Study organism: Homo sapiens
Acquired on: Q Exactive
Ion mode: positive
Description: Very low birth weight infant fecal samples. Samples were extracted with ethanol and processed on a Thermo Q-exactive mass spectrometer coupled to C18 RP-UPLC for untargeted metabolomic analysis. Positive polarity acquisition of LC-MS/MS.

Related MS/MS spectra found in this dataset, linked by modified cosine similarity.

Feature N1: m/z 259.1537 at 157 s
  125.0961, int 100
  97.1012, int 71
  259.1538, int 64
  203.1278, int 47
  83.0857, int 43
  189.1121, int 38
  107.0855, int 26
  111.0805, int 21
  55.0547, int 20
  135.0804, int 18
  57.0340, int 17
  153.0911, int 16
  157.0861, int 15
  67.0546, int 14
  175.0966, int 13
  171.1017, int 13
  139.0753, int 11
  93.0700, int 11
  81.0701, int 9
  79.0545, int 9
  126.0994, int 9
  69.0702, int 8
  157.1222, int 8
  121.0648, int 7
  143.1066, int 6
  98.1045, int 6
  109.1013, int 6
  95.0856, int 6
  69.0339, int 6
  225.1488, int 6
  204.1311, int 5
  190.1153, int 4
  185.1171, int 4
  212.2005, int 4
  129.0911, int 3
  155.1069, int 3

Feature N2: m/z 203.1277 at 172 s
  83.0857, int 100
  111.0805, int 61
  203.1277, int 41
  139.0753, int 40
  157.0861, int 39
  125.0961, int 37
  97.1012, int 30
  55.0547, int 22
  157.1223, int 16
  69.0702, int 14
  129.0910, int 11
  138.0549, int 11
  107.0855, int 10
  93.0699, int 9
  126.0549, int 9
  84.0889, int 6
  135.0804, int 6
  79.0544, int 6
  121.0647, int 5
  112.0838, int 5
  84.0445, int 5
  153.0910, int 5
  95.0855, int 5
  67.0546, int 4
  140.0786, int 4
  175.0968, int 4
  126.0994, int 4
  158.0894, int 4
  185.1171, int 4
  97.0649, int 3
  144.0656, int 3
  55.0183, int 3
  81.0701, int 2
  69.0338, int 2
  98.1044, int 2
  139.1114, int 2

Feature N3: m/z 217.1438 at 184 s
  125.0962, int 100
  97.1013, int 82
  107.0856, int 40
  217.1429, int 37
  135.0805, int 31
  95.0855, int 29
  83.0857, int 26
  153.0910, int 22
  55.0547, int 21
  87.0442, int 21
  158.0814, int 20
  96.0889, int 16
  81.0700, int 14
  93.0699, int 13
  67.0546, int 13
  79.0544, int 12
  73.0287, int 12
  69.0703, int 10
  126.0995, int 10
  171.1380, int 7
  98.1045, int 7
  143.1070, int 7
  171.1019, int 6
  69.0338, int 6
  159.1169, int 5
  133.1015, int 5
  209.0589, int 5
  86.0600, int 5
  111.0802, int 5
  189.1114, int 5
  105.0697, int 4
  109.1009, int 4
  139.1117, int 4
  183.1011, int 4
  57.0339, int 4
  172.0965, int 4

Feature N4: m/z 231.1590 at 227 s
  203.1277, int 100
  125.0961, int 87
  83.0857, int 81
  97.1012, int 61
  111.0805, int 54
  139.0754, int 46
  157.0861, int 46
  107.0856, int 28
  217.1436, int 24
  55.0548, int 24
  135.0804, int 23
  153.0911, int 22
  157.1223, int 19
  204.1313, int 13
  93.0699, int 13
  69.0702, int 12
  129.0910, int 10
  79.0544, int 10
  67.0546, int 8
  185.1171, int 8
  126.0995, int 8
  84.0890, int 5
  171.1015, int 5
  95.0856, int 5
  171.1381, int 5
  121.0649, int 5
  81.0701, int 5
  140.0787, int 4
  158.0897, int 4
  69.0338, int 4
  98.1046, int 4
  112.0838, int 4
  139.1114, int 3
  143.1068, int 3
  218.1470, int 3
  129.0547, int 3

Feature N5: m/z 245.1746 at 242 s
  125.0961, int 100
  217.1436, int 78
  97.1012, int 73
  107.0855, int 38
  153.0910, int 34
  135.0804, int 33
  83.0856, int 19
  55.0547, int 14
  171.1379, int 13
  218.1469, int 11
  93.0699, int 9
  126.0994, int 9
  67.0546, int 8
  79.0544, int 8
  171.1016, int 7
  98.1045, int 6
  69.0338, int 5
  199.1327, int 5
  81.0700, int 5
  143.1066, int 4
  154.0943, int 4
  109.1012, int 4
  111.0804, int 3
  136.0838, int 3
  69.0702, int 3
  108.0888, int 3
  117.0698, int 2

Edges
N5 vs N4: delta m/z 14.0156, +CH2
N5 vs N3: delta m/z 28.0308, +C2H4
N4 vs N2: delta m/z 28.0313, +C2H4
N1 vs N4: delta m/z 27.9947, +CO

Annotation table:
N5: Main product ions: 217.1436 C11H21O4+, 171.1379 C10H19O2+, 125.0961 C8H13O+, 107.0855 C8H11+, 97.1012 C7H13+, 83.0856 C6H11+. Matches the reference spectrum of Diethyl azelate. Formula C13H24O4, ion [M+H]+, structure CCOC(=O)CCCCCCCC(=O)OCC. Stereochemistry is not determined. Compound class: Fatty Acyls.
N4: Ion C12H23O4+, likely [M+H]+ of C12H22O4; structure open. Likely class: Fatty Acyls.
N3: Fragments: 135.0805 C9H11O+, 107.0856 C8H11+, 97.1013 C7H13+, 95.0855 C7H11+. The ion is C11H21O4+. (p = 1.00)
N2: Peaks explained: 157.0861 C8H13O3+, 139.0753 C8H11O2+, 111.0805 C7H11O+, 83.0857 C6H11+. Ion C10H19O4+, likely [M+H]+ of C10H18O4; structure open. (p = 0.92)
N1: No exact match. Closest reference: Azelaic acid, O=C(O)CCCCCCCC(=O)O ([M+H]+ 189.1121), shifted by +70.0419 (+C4H6O). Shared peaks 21, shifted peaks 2. Likely C13H22O5, observed as [M+H]+. The formula is firmer than the structure.
